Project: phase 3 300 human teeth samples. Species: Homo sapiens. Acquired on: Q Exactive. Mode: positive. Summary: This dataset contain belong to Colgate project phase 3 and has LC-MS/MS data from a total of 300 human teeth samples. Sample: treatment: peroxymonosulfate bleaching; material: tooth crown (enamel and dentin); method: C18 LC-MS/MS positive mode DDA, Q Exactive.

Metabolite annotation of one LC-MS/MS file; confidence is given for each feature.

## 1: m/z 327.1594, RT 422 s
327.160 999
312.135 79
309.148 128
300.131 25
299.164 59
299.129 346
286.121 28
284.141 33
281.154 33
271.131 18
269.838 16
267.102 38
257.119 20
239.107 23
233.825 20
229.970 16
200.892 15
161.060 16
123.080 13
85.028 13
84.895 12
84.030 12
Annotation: Ion C20H23O4+, likely [M+H]+ of C20H22O4; structure open. Confidence 0.91.
Peak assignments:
m/z 161.060 C10H9O2+
m/z 239.107 C16H15O2+ (loss of C4H8O2)
m/z 257.119 C16H17O3+ (loss of C4H6O)
m/z 267.102 C17H15O3+ (loss of C3H8O)
m/z 281.154 C19H21O2+ (loss of CH2O2)
m/z 299.129 C18H19O4+ (loss of C2H4)
m/z 299.164 C19H23O3+ (loss of CO)
m/z 327.160 C20H23O4+ precursor
Ranked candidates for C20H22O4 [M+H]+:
Uncinatone, CC1=C(C)C2=CC(=O)c3c(O)c4c(c(O)c3C2(C)CC1)OC(C)C4 0.11
other 0.89

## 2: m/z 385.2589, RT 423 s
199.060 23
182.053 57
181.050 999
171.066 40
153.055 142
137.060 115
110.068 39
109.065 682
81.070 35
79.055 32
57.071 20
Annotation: Ion C21H37O6+, likely [M+H]+ of C21H36O6; structure open. Confidence 0.97.
Peak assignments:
m/z 109.065 C7H9O+
m/z 137.060 C8H9O2+
m/z 153.055 C8H9O3+
m/z 181.050 C9H9O4+
Ranked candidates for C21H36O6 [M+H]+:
tributyl cyclohexane-1,2,3-tricarboxylate, CCCCOC(=O)C1CCCC(C(=O)OCCCC)C1C(=O)OCCCC 0.22
tributyl cyclohexane-1,2,4-tricarboxylate, CCCCOC(=O)C1CCC(C(=O)OCCCC)C(C(=O)OCCCC)C1 0.15
tris(2-methylpropyl) cyclohexane-1,2,3-tricarboxylate, CC(C)COC(=O)C1CCCC(C(=O)OCC(C)C)C1C(=O)OCC(C)C 0.09
tributyl cyclohexane-1,3,5-tricarboxylate, CCCCOC(=O)C1CC(C(=O)OCCCC)CC(C(=O)OCCCC)C1 0.06
tris(2-methylpropyl) cyclohexane-1,2,4-tricarboxylate, CC(C)COC(=O)C1CCC(C(=O)OCC(C)C)C(C(=O)OCC(C)C)C1 0.06
other 0.42

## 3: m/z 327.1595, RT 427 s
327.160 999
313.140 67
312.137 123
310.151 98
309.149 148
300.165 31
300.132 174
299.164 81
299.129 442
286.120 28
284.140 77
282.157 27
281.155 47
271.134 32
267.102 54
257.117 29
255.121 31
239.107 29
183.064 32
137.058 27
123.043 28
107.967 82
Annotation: Ion formula C20H23O4+; adduct and structure open. Possibly formed in the source. Confidence 0.99.
Peak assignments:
m/z 239.107 C16H15O2+ (loss of C4H8O2)
m/z 267.102 C17H15O3+ (loss of C3H8O)
m/z 271.134 C17H19O3+ (loss of C3H4O)
m/z 281.155 C19H21O2+ (loss of CH2O2)
m/z 299.129 C18H19O4+ (loss of C2H4)
m/z 299.164 C19H23O3+ (loss of CO)
m/z 309.149 C20H21O3+ (loss of H2O)
m/z 312.137 C19H20O4+•
m/z 327.160 C20H23O4+ precursor

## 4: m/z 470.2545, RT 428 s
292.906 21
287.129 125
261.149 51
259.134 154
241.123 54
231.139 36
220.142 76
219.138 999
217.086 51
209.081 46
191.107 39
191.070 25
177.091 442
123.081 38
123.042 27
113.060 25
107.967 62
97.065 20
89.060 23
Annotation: Ion C27H36NO6+, likely [M+NH4]+ of C27H32O6; structure open. Confidence 0.91.
Peak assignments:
m/z 177.091 C11H13O2+
m/z 209.081 C11H13O4+
m/z 217.086 C13H13O3+
m/z 219.138 C14H19O2+
m/z 241.123 C16H17O2+
m/z 259.134 C16H19O3+
m/z 261.149 C16H21O3+
m/z 287.129 C17H19O4+

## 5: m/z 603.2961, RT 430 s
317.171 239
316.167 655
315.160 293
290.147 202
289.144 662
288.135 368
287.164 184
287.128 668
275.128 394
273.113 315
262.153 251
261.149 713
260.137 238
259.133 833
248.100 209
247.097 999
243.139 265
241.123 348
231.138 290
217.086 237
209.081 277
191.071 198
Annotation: Unknown.

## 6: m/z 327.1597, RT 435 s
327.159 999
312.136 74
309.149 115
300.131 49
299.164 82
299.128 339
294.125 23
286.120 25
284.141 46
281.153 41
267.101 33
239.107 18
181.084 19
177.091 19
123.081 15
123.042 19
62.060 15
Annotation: Ion formula C20H23O4+; adduct and structure open. Confidence 1.00.
Peak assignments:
m/z 177.091 C11H13O2+
m/z 239.107 C16H15O2+ (loss of C4H8O2)
m/z 281.153 C19H21O2+ (loss of CH2O2)
m/z 284.141 C18H20O3+•
m/z 299.128 C18H19O4+ (loss of C2H4)
m/z 299.164 C19H23O3+ (loss of CO)
m/z 309.149 C20H21O3+ (loss of H2O)
m/z 312.136 C19H20O4+•
m/z 327.159 C20H23O4+ precursor

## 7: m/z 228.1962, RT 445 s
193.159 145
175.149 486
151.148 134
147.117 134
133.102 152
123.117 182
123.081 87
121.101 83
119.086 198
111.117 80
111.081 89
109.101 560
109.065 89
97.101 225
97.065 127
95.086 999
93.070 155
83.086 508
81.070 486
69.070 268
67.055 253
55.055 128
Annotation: Ion formula C13H26NO2+; adduct and structure open. Likely class: Fatty Acyls. Confidence 1.00.
Peak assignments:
m/z 55.055 C4H7+
m/z 67.055 C5H7+
m/z 69.070 C5H9+
m/z 81.070 C6H9+
m/z 83.086 C6H11+
m/z 93.070 C7H9+
m/z 95.086 C7H11+
m/z 97.065 C6H9O+
m/z 97.101 C7H13+
m/z 109.065 C7H9O+
m/z 109.101 C8H13+
m/z 111.081 C7H11O+
m/z 111.117 C8H15+
m/z 119.086 C9H11+
m/z 121.101 C9H13+
m/z 123.117 C9H15+
m/z 133.102 C10H13+ (loss of C3H13NO2)
m/z 147.117 C11H15+ (loss of C2H11NO2)
m/z 151.148 C11H19+ (loss of C2H7NO2)
m/z 175.149 C13H19+ (loss of 2 H2O + NH3)
m/z 193.159 C13H21O+ (loss of H2O + NH3)

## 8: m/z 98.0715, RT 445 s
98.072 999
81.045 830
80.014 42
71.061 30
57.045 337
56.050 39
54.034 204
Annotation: Ion formula C4H8N3+; adduct and structure open. Confidence 1.00.
Peak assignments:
m/z 54.034 C3H4N+ (loss of CH4N2)
m/z 56.050 C3H6N+ (loss of CH2N2)
m/z 57.045 C2H5N2+ (loss of C2H3N)
m/z 81.045 C4H5N2+ (loss of NH3)
m/z 98.072 C4H8N3+ precursor

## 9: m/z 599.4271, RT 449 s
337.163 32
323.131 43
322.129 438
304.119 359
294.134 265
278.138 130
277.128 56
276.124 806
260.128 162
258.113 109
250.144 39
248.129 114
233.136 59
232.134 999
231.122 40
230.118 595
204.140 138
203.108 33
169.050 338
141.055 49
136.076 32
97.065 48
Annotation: No confident match or formula.

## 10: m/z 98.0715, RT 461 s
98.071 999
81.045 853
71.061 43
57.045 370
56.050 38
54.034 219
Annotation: Ion formula C4H8N3+; adduct and structure open. Confidence 1.00.
Peak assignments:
m/z 54.034 C3H4N+ (loss of CH4N2)
m/z 56.050 C3H6N+ (loss of CH2N2)
m/z 57.045 C2H5N2+ (loss of C2H3N)
m/z 71.061 C3H7N2+ (loss of HCN)
m/z 81.045 C4H5N2+ (loss of NH3)
m/z 98.071 C4H8N3+ precursor

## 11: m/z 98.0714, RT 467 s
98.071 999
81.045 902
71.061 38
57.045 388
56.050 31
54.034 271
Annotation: Ion formula C4H8N3+; adduct and structure open. Confidence 1.00.
Peak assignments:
m/z 54.034 C3H4N+ (loss of CH4N2)
m/z 57.045 C2H5N2+ (loss of C2H3N)
m/z 71.061 C3H7N2+ (loss of HCN)
m/z 81.045 C4H5N2+ (loss of NH3)
m/z 98.071 C4H8N3+ precursor

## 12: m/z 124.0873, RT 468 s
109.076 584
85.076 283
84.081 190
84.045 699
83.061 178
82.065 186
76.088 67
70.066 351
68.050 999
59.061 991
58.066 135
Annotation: Ion formula C6H10N3+; adduct and structure open. Confidence 0.94.
Peak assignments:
m/z 58.066 C3H8N+ (loss of C3H2N2)
m/z 59.061 C2H7N2+ (loss of C4H3N)
m/z 68.050 C4H6N+ (loss of C2H4N2)
m/z 70.066 C4H8N+ (loss of C2H2N2)
m/z 82.065 C5H8N+ (loss of CH2N2)
m/z 83.061 C4H7N2+ (loss of C2H3N)
m/z 84.081 C5H10N+ (loss of CN2)
m/z 85.076 C4H9N2+ (loss of C2HN)

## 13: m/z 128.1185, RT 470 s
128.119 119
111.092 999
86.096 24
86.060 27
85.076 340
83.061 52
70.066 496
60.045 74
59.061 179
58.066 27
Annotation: Ion formula C6H14N3+; adduct and structure open. Confidence 1.00.
Peak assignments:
m/z 59.061 C2H7N2+ (loss of C4H7N)
m/z 70.066 C4H8N+ (loss of C2H6N2)
m/z 83.061 C4H7N2+ (loss of C2H7N)
m/z 85.076 C4H9N2+ (loss of C2H5N)
m/z 111.092 C6H11N2+ (loss of NH3)
m/z 128.119 C6H14N3+ precursor
Ranked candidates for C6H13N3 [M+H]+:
2-(2-methyl-4,5-dihydroimidazol-1-yl)ethanamine, CC1=NCCN1CCN 0.10
other 0.90

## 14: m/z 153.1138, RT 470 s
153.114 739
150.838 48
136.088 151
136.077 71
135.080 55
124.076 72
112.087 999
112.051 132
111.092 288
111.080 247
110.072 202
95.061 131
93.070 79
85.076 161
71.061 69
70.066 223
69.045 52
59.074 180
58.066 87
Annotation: Ion formula C7H13N4+; adduct and structure open. Confidence 1.00.
Peak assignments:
m/z 58.066 C3H8N+ (loss of C4H5N3)
m/z 69.045 C3H5N2+ (loss of C4H8N2)
m/z 70.066 C4H8N+ (loss of C3H5N3)
m/z 71.061 C3H7N2+ (loss of C4H6N2)
m/z 85.076 C4H9N2+ (loss of C3H4N2)
m/z 95.061 C5H7N2+ (loss of C2H6N2)
m/z 110.072 C5H8N3+ (loss of C2H5N)
m/z 111.092 C6H11N2+ (loss of CH2N2)
m/z 112.087 C5H10N3+ (loss of C2H3N)
m/z 136.088 C7H10N3+ (loss of NH3)
m/z 153.114 C7H13N4+ precursor

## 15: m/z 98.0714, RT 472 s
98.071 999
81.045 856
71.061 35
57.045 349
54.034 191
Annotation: Ion formula C4H8N3+; adduct and structure open. Confidence 1.00.
Peak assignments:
m/z 54.034 C3H4N+ (loss of CH4N2)
m/z 57.045 C2H5N2+ (loss of C2H3N)
m/z 71.061 C3H7N2+ (loss of HCN)
m/z 81.045 C4H5N2+ (loss of NH3)
m/z 98.071 C4H8N3+ precursor

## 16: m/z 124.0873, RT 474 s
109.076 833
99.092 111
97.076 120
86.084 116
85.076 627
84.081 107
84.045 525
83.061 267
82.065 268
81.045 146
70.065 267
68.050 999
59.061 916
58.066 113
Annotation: Ion formula C6H10N3+; adduct and structure open. Confidence 0.94.
Peak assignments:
m/z 58.066 C3H8N+ (loss of C3H2N2)
m/z 59.061 C2H7N2+ (loss of C4H3N)
m/z 68.050 C4H6N+ (loss of C2H4N2)
m/z 70.065 C4H8N+ (loss of C2H2N2)
m/z 81.045 C4H5N2+ (loss of C2H5N)
m/z 82.065 C5H8N+ (loss of CH2N2)
m/z 83.061 C4H7N2+ (loss of C2H3N)
m/z 84.081 C5H10N+ (loss of CN2)
m/z 85.076 C4H9N2+ (loss of C2HN)
m/z 97.076 C5H9N2+ (loss of HCN)

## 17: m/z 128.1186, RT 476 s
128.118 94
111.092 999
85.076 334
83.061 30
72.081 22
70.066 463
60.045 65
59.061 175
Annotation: Ion formula C6H14N3+; adduct and structure open. Confidence 1.00.
Peak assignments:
m/z 59.061 C2H7N2+ (loss of C4H7N)
m/z 70.066 C4H8N+ (loss of C2H6N2)
m/z 85.076 C4H9N2+ (loss of C2H5N)
m/z 111.092 C6H11N2+ (loss of NH3)
m/z 128.118 C6H14N3+ precursor
Ranked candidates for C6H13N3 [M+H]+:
2-(2-methyl-4,5-dihydroimidazol-1-yl)ethanamine, CC1=NCCN1CCN 0.10
other 0.90

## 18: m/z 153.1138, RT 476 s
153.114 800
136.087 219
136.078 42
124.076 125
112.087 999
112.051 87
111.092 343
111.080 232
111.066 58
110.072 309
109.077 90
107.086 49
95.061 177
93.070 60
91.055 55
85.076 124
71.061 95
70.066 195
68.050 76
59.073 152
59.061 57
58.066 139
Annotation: Ion formula C7H13N4+; adduct and structure open. Confidence 1.00.
Peak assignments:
m/z 58.066 C3H8N+ (loss of C4H5N3)
m/z 59.061 C2H7N2+ (loss of C5H6N2)
m/z 68.050 C4H6N+ (loss of C3H7N3)
m/z 70.066 C4H8N+ (loss of C3H5N3)
m/z 71.061 C3H7N2+ (loss of C4H6N2)
m/z 85.076 C4H9N2+ (loss of C3H4N2)
m/z 95.061 C5H7N2+ (loss of C2H6N2)
m/z 109.077 C6H9N2+ (loss of CH4N2)
m/z 110.072 C5H8N3+ (loss of C2H5N)
m/z 111.066 C4H7N4+ (loss of C3H6)
m/z 111.092 C6H11N2+ (loss of CH2N2)
m/z 112.087 C5H10N3+ (loss of C2H3N)
m/z 136.087 C7H10N3+ (loss of NH3)
m/z 153.114 C7H13N4+ precursor

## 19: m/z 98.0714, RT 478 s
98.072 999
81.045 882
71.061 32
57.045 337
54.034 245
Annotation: Ion formula C4H8N3+; adduct and structure open. Confidence 1.00.
Peak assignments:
m/z 54.034 C3H4N+ (loss of CH4N2)
m/z 57.045 C2H5N2+ (loss of C2H3N)
m/z 81.045 C4H5N2+ (loss of NH3)
m/z 98.072 C4H8N3+ precursor

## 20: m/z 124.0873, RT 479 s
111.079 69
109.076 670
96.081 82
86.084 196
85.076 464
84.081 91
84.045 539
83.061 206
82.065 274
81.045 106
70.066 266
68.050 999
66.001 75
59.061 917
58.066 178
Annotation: Ion formula C6H10N3+; adduct and structure open. Confidence 0.94.
Peak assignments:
m/z 58.066 C3H8N+ (loss of C3H2N2)
m/z 59.061 C2H7N2+ (loss of C4H3N)
m/z 68.050 C4H6N+ (loss of C2H4N2)
m/z 70.066 C4H8N+ (loss of C2H2N2)
m/z 81.045 C4H5N2+ (loss of C2H5N)
m/z 82.065 C5H8N+ (loss of CH2N2)
m/z 83.061 C4H7N2+ (loss of C2H3N)
m/z 84.081 C5H10N+ (loss of CN2)
m/z 85.076 C4H9N2+ (loss of C2HN)

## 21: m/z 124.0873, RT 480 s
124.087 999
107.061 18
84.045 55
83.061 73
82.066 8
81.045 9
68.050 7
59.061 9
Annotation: Ion formula C6H10N3+; adduct and structure open. Confidence 0.96.
Peak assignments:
m/z 59.061 C2H7N2+ (loss of C4H3N)
m/z 68.050 C4H6N+ (loss of C2H4N2)
m/z 81.045 C4H5N2+ (loss of C2H5N)
m/z 82.066 C5H8N+ (loss of CH2N2)
m/z 83.061 C4H7N2+ (loss of C2H3N)
m/z 107.061 C6H7N2+ (loss of NH3)
m/z 124.087 C6H10N3+ precursor

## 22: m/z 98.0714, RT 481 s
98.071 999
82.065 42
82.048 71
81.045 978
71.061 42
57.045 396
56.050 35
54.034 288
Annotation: Ion formula C4H8N3+; adduct and structure open. Confidence 1.00.
Peak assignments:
m/z 54.034 C3H4N+ (loss of CH4N2)
m/z 57.045 C2H5N2+ (loss of C2H3N)
m/z 71.061 C3H7N2+ (loss of HCN)
m/z 81.045 C4H5N2+ (loss of NH3)
m/z 98.071 C4H8N3+ precursor

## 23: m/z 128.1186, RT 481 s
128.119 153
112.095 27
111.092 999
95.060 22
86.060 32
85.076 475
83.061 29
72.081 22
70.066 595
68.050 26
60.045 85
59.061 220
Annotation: Ion formula C6H14N3+; adduct and structure open. Confidence 1.00.
Peak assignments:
m/z 59.061 C2H7N2+ (loss of C4H7N)
m/z 70.066 C4H8N+ (loss of C2H6N2)
m/z 85.076 C4H9N2+ (loss of C2H5N)
m/z 111.092 C6H11N2+ (loss of NH3)
m/z 128.119 C6H14N3+ precursor
Ranked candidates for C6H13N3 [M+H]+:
2-(2-methyl-4,5-dihydroimidazol-1-yl)ethanamine, CC1=NCCN1CCN 0.10
other 0.90

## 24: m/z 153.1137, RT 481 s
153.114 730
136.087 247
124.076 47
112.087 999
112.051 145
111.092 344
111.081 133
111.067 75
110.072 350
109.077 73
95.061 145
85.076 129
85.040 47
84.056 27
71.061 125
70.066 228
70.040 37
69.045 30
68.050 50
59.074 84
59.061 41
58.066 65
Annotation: Ion formula C7H13N4+; adduct and structure open. Confidence 0.98.
Peak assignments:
m/z 58.066 C3H8N+ (loss of C4H5N3)
m/z 59.061 C2H7N2+ (loss of C5H6N2)
m/z 68.050 C4H6N+ (loss of C3H7N3)
m/z 70.066 C4H8N+ (loss of C3H5N3)
m/z 71.061 C3H7N2+ (loss of C4H6N2)
m/z 85.076 C4H9N2+ (loss of C3H4N2)
m/z 95.061 C5H7N2+ (loss of C2H6N2)
m/z 109.077 C6H9N2+ (loss of CH4N2)
m/z 110.072 C5H8N3+ (loss of C2H5N)
m/z 111.067 C4H7N4+ (loss of C3H6)
m/z 111.092 C6H11N2+ (loss of CH2N2)
m/z 112.087 C5H10N3+ (loss of C2H3N)
m/z 136.087 C7H10N3+ (loss of NH3)
m/z 153.114 C7H13N4+ precursor

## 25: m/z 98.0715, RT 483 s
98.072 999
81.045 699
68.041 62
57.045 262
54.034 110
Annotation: Ion formula C4H8N3+; adduct and structure open. Confidence 1.00.
Peak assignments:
m/z 54.034 C3H4N+ (loss of CH4N2)
m/z 57.045 C2H5N2+ (loss of C2H3N)
m/z 81.045 C4H5N2+ (loss of NH3)
m/z 98.072 C4H8N3+ precursor
